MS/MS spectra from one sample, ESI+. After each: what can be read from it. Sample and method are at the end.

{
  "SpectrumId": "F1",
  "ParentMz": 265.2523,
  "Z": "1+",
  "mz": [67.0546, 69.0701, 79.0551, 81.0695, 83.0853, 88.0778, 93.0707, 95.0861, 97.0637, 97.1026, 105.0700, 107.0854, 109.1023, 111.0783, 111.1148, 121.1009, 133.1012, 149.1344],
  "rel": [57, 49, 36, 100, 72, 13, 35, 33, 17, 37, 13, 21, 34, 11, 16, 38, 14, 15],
  "annotation": ["C5H7+ (C13H26O lost)", "C5H9+ (C13H24O lost)", "C6H7+ (C12H26O lost)", "C6H9+ (C12H24O lost)", "C6H11+ (C12H22O lost)", "", "C7H9+ (C11H24O lost)", "C7H11+ (C11H22O lost)", "", "C7H13+ (C11H20O lost)", "C8H9+ (C10H24O lost)", "C8H11+ (C10H22O lost)", "C8H13+ (C10H20O lost)", "", "", "C9H13+ (C9H20O lost)", "C10H13+ (C8H20O lost)", ""]
}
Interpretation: Composition C18H33O+; not identified further. Retention time: 10.4 min.

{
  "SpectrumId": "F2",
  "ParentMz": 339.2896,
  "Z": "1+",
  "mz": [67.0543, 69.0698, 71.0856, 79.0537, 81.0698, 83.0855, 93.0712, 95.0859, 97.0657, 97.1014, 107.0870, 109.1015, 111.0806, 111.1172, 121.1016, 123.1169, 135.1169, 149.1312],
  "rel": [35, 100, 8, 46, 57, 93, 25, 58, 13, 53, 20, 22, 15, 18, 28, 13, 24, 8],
  "annotation": ["C5H7+", "C5H9+", "C5H11+", "C6H7+", "C6H9+", "C6H11+", "C7H9+", "C7H11+", "C6H9O+", "C7H13+", "", "C8H13+", "C7H11O+", "C8H15+", "C9H13+", "C9H15+", "C10H15+", ""]
}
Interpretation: Composition C21H39O3+; not identified further. Retention time: 10.6 min.

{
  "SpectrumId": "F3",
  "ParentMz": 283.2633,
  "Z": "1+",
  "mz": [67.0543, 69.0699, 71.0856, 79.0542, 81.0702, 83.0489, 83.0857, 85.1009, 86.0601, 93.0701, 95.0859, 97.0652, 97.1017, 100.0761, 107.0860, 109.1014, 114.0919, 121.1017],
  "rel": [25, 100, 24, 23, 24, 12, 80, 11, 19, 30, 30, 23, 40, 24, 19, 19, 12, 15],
  "annotation": ["C5H7+", "C5H9+", "C5H11+", "C6H7+", "C6H9+", "C5H7O+", "C6H11+", "C6H13+ (C12H22O2 lost)", "", "C7H9+ (C11H26O2 lost)", "C7H11+ (C11H24O2 lost)", "C6H9O+ (C12H26O lost)", "C7H13+ (C11H22O2 lost)", "", "C8H11+ (C10H24O2 lost)", "C8H13+ (C10H22O2 lost)", "", "C9H13+ (C9H22O2 lost)"]
}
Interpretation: Composition C18H35O2+; not identified further. Retention time: 11.0 min.

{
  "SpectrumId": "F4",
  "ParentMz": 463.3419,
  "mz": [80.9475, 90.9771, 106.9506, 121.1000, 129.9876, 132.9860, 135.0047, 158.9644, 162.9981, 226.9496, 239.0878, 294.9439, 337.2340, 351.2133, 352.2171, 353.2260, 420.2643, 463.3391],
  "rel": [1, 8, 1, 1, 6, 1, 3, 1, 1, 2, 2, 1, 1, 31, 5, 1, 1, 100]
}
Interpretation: No confident match or formula. Retention time: 11.3 min.

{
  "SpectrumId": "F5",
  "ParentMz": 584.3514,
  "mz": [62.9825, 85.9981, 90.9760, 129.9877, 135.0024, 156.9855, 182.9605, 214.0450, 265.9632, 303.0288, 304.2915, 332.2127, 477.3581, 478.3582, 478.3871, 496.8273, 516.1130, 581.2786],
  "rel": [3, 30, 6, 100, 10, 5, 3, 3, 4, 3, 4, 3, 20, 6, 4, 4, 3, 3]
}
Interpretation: No annotation. Retention time: 12.0 min.

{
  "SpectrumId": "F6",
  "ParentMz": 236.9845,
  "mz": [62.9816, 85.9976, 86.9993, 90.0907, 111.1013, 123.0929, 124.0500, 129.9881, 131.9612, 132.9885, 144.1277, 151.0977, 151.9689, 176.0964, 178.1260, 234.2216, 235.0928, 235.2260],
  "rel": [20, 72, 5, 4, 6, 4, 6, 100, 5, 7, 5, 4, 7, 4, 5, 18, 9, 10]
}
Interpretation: No confident match or formula. Retention time: 12.3 min.

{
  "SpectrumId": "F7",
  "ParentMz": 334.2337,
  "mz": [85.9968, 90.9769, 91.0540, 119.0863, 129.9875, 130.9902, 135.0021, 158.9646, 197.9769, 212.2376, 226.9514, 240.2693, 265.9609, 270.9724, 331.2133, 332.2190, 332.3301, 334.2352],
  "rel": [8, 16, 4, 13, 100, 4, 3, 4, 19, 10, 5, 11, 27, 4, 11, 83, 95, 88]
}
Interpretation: No confident match or formula. Retention time: 12.4 min.

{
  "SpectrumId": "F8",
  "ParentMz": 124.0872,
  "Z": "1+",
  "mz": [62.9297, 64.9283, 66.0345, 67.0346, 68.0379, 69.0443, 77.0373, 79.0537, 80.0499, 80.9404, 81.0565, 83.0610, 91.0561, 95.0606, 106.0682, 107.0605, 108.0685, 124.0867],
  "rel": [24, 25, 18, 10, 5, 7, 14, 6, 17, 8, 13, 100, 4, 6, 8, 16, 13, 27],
  "annotation": ["", "", "C4H4N+ (C2H6N2 lost)", "", "", "C3H5N2+ (C3H5N lost)", "", "", "C5H6N+ (CH4N2 lost)", "", "", "C4H7N2+ (C2H3N lost)", "", "C5H7N2+ (CH3N lost)", "", "C6H7N2+ (NH3 lost)", "C6H8N2+•", "precursor"]
}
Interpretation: Composition C6H10N3+; not identified further. Retention time: 13.0 min.

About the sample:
Species: Penicillium camemberti
Mass spectrometer: impact
Strain: SAM3
Treatment: monoculture (no partner)
Medium: cheese curd agar
Project: Fungi IKproject pooledbiologicalreplicates MS2
